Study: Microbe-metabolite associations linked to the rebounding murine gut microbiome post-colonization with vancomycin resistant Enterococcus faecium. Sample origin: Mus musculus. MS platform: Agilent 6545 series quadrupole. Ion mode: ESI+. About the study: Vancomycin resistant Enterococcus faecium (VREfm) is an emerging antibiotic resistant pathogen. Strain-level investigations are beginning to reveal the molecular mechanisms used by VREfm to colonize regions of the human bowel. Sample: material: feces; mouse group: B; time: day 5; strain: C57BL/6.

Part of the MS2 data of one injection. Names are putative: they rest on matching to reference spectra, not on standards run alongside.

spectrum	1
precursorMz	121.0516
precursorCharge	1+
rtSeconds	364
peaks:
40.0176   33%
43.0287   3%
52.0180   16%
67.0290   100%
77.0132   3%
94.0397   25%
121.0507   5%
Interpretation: C5H4N4, seen as [M+H]+. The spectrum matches Purine, c1ncc2nc[nH]c2n1 (MSI level 2).
Peak assignments: m/z 121.0507 C5H5N4+ precursor; m/z 94.0397 C4H4N3+ loss of HCN; m/z 67.0290 C3H3N2+ loss of C2H2N2; m/z 52.0180 C3H2N+ loss of C2H3N3; m/z 40.0176 C2H2N+ loss of C3H3N3

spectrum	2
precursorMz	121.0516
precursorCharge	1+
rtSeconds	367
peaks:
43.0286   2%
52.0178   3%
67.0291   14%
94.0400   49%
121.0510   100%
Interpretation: C5H4N4, seen as [M+H]+. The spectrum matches Purine, c1ncc2nc[nH]c2n1 (MSI level 2).
Peak assignments: m/z 121.0510 C5H5N4+ precursor; m/z 94.0400 C4H4N3+ loss of HCN; m/z 67.0291 C3H3N2+ loss of C2H2N2; m/z 52.0178 C3H2N+ loss of C2H3N3

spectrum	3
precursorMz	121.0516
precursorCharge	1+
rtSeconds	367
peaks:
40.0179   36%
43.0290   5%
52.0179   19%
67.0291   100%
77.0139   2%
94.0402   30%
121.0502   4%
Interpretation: [M+H]+, C5H4N4, c1ncc2nc[nH]c2n1, Purine [level 2].
Peak assignments: m/z 121.0502 C5H5N4+ precursor; m/z 94.0402 C4H4N3+ loss of HCN; m/z 67.0291 C3H3N2+ loss of C2H2N2; m/z 52.0179 C3H2N+ loss of C2H3N3; m/z 40.0179 C2H2N+ loss of C3H3N3

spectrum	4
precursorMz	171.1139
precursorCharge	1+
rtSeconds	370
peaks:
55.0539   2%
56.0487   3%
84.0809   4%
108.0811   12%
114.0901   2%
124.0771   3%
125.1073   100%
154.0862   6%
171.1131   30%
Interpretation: C8H15N2O2+; most likely C8H14N2O2 as [M+H]+. No structure assigned. Class: Carboxylic acids and derivatives.
Peak assignments: m/z 171.1131 C8H15N2O2+ precursor; m/z 154.0862 C8H12NO2+ loss of NH3; m/z 125.1073 C7H13N2+ loss of CH2O2; m/z 108.0811 C7H10N+ loss of CH5NO2

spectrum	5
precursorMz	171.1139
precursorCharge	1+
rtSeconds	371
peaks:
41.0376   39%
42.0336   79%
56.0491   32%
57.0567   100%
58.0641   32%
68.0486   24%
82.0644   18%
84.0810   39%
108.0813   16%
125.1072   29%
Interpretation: C8H15N2O2+; most likely C8H14N2O2 as [M+H]+. No structure assigned.
Peak assignments: m/z 125.1072 C7H13N2+ loss of CH2O2; m/z 108.0813 C7H10N+ loss of CH5NO2; m/z 84.0810 C5H10N+ loss of C3H5NO2; m/z 82.0644 C5H8N+ loss of C3H7NO2; m/z 68.0486 C4H6N+; m/z 58.0641 C3H8N+; m/z 56.0491 C3H6N+; m/z 42.0336 C2H4N+; m/z 41.0376 C3H5+

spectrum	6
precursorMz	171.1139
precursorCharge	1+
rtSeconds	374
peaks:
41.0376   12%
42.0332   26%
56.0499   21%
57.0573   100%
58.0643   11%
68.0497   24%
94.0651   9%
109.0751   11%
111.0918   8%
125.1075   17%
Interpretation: C8H15N2O2+; most likely C8H14N2O2 as [M+H]+. No structure assigned.
Peak assignments: m/z 125.1075 C7H13N2+ loss of CH2O2; m/z 111.0918 C6H11N2+ loss of C2H4O2; m/z 109.0751 C6H9N2+ loss of C2H6O2; m/z 94.0651 C6H8N+ loss of C2H7NO2; m/z 68.0497 C4H6N+; m/z 58.0643 C3H8N+; m/z 56.0499 C3H6N+; m/z 42.0332 C2H4N+; m/z 41.0376 C3H5+

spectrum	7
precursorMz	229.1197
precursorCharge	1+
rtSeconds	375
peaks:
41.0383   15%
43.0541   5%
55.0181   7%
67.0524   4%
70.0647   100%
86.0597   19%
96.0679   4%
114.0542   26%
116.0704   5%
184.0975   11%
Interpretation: C10H17N2O4+; most likely C10H16N2O4 as [M+H]+. No structure assigned. Class: Carboxylic acids and derivatives.
Ranked candidates for C10H16N2O4 [M+H]+: NC(=O)CCCC(=O)N1CCCC1C(=O)O (in silico) (13%); CC(CC(N)=O)C(=O)N1CCCC1C(=O)O (4%); none of these (83%)
Peak assignments: m/z 184.0975 C9H14NO3+ loss of CH3NO; m/z 116.0704 C5H10NO2+; m/z 114.0542 C5H8NO2+; m/z 86.0597 C4H8NO+; m/z 70.0647 C4H8N+; m/z 55.0181 C3H3O+; m/z 43.0541 C3H7+; m/z 41.0383 C3H5+

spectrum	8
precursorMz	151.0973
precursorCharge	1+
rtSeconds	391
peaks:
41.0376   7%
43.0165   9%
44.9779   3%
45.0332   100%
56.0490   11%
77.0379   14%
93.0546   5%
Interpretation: Ion formula C6H15O4+; adduct and structure open.
Peak assignments: m/z 93.0546 C3H9O3+ loss of C3H6O; m/z 45.0332 C2H5O+; m/z 41.0376 C3H5+

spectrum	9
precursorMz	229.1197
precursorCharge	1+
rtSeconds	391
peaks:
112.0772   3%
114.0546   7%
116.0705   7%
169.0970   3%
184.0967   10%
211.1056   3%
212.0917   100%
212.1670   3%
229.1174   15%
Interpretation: C10H17N2O4+; most likely C10H16N2O4 as [M+H]+. No structure assigned.
Ranked candidates for C10H16N2O4 [M+H]+: NC(=O)CCCC(=O)N1CCCC1C(=O)O (in silico) (22%); CC(CC(N)=O)C(=O)N1CCCC1C(=O)O (5%); none of these (73%)
Peak assignments: m/z 229.1174 C10H17N2O4+ precursor; m/z 212.0917 C10H14NO4+ loss of NH3; m/z 184.0967 C9H14NO3+ loss of CH3NO; m/z 116.0705 C5H10NO2+; m/z 114.0546 C5H8NO2+

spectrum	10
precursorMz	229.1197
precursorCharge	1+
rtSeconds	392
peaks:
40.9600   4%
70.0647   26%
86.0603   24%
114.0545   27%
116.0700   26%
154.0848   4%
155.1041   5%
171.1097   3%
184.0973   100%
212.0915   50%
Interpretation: C10H17N2O4+; most likely C10H16N2O4 as [M+H]+. No structure assigned.
Ranked candidates for C10H16N2O4 [M+H]+: NC(=O)CCCC(=O)N1CCCC1C(=O)O (in silico) (21%); none of these (79%)
Peak assignments: m/z 212.0915 C10H14NO4+ loss of NH3; m/z 184.0973 C9H14NO3+ loss of CH3NO; m/z 116.0700 C5H10NO2+; m/z 114.0545 C5H8NO2+; m/z 86.0603 C4H8NO+; m/z 70.0647 C4H8N+

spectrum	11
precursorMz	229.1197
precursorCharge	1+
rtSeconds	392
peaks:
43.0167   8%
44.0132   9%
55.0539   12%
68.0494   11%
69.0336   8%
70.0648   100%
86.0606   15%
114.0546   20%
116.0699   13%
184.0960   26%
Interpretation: C10H17N2O4+; most likely C10H16N2O4 as [M+H]+. No structure assigned. Class: Carboxylic acids and derivatives.
Ranked candidates for C10H16N2O4 [M+H]+: NC(=O)CCCC(=O)N1CCCC1C(=O)O (in silico) (13%); CC(CC(N)=O)C(=O)N1CCCC1C(=O)O (4%); none of these (83%)
Peak assignments: m/z 184.0960 C9H14NO3+ loss of CH3NO; m/z 116.0699 C5H10NO2+; m/z 114.0546 C5H8NO2+; m/z 86.0606 C4H8NO+; m/z 70.0648 C4H8N+; m/z 69.0336 C4H5O+; m/z 68.0494 C4H6N+; m/z 55.0539 C4H7+; m/z 44.0132 CH2NO+

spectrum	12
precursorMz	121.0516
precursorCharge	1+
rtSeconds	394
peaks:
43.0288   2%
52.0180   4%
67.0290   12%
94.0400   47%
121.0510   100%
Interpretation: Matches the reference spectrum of Purine. Formula C5H4N4, ion [M+H]+, structure c1ncc2nc[nH]c2n1.
Peak assignments: m/z 121.0510 C5H5N4+ precursor; m/z 94.0400 C4H4N3+ loss of HCN; m/z 67.0290 C3H3N2+ loss of C2H2N2; m/z 52.0180 C3H2N+ loss of C2H3N3

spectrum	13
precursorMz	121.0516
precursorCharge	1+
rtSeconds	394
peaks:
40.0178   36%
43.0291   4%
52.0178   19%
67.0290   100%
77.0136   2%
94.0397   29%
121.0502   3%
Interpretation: C5H4N4, seen as [M+H]+. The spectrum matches Purine, c1ncc2nc[nH]c2n1 (MSI level 2).
Peak assignments: m/z 121.0502 C5H5N4+ precursor; m/z 94.0397 C4H4N3+ loss of HCN; m/z 67.0290 C3H3N2+ loss of C2H2N2; m/z 52.0178 C3H2N+ loss of C2H3N3; m/z 40.0178 C2H2N+ loss of C3H3N3

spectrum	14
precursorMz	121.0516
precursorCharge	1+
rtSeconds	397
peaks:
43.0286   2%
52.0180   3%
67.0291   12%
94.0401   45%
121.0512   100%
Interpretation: C5H4N4, seen as [M+H]+. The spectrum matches Purine, c12ncncc1nc[nH]2 (MSI level 2).
Peak assignments: m/z 121.0512 C5H5N4+ precursor; m/z 94.0401 C4H4N3+ loss of HCN; m/z 67.0291 C3H3N2+ loss of C2H2N2; m/z 52.0180 C3H2N+ loss of C2H3N3

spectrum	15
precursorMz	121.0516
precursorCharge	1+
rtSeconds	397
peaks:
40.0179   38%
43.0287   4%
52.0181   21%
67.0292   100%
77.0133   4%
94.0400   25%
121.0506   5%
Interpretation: Neutral formula C5H4N4 ([M+H]+); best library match Purine, SMILES c1ncc2nc[nH]c2n1.
Peak assignments: m/z 121.0506 C5H5N4+ precursor; m/z 94.0400 C4H4N3+ loss of HCN; m/z 67.0292 C3H3N2+ loss of C2H2N2; m/z 52.0181 C3H2N+ loss of C2H3N3; m/z 40.0179 C2H2N+ loss of C3H3N3

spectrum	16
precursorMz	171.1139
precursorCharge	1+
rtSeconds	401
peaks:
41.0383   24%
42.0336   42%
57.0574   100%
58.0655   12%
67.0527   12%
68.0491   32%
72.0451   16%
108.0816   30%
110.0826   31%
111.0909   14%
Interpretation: Ion formula C8H15N2O2+; adduct and structure open.
Peak assignments: m/z 111.0909 C6H11N2+ loss of C2H4O2; m/z 72.0451 C3H6NO+ loss of C5H9NO; m/z 68.0491 C4H6N+; m/z 58.0655 C3H8N+; m/z 42.0336 C2H4N+; m/z 41.0383 C3H5+

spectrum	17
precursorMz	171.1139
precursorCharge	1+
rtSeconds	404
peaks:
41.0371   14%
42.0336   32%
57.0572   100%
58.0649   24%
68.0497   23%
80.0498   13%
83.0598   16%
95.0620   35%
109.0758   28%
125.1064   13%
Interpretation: C8H15N2O2+; most likely C8H14N2O2 as [M+H]+. No structure assigned.
Peak assignments: m/z 125.1064 C7H13N2+ loss of CH2O2; m/z 109.0758 C6H9N2+ loss of C2H6O2; m/z 83.0598 C4H7N2+ loss of C4H8O2; m/z 80.0498 C5H6N+ loss of C3H9NO2; m/z 68.0497 C4H6N+; m/z 58.0649 C3H8N+; m/z 42.0336 C2H4N+

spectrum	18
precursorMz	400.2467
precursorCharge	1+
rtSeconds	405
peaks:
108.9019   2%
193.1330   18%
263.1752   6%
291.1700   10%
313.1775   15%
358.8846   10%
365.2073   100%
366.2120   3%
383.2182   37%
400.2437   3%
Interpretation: C19H34N3O6+; most likely C19H30N2O6 as [M+NH4]+. No structure assigned.
Peak assignments: m/z 400.2437 C19H34N3O6+ precursor; m/z 383.2182 C19H31N2O6+ loss of NH3; m/z 365.2073 C19H29N2O5+ loss of H2O + NH3; m/z 313.1775 C18H23N3O2+•; m/z 291.1700 C16H23N2O3+; m/z 263.1752 C15H23N2O2+; m/z 193.1330 C11H17N2O+

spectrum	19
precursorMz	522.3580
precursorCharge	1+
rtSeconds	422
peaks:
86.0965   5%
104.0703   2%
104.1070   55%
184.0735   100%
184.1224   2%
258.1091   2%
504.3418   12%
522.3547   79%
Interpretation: lysophosphatidylcholine; LPC 18:1; C26H52NO7P; [M+H]+.
Peak assignments: m/z 522.3547 C26H53NO7P+ precursor; m/z 184.0735 C5H15NO4P+; m/z 104.1070 C5H14NO+; m/z 86.0965 C5H12N+

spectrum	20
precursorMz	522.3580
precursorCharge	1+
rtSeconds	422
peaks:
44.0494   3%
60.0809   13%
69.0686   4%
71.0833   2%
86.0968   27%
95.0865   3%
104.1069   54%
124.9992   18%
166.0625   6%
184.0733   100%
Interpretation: Fragments are those of a lysophosphatidylcholine. Mass fits LPC 18:1, C26H52NO7P, as [M+H]+.
Peak assignments: m/z 184.0733 C5H15NO4P+; m/z 166.0625 C5H13NO3P+; m/z 124.9992 C2H6O4P+; m/z 104.1069 C5H14NO+; m/z 86.0968 C5H12N+; m/z 60.0809 C3H10N+
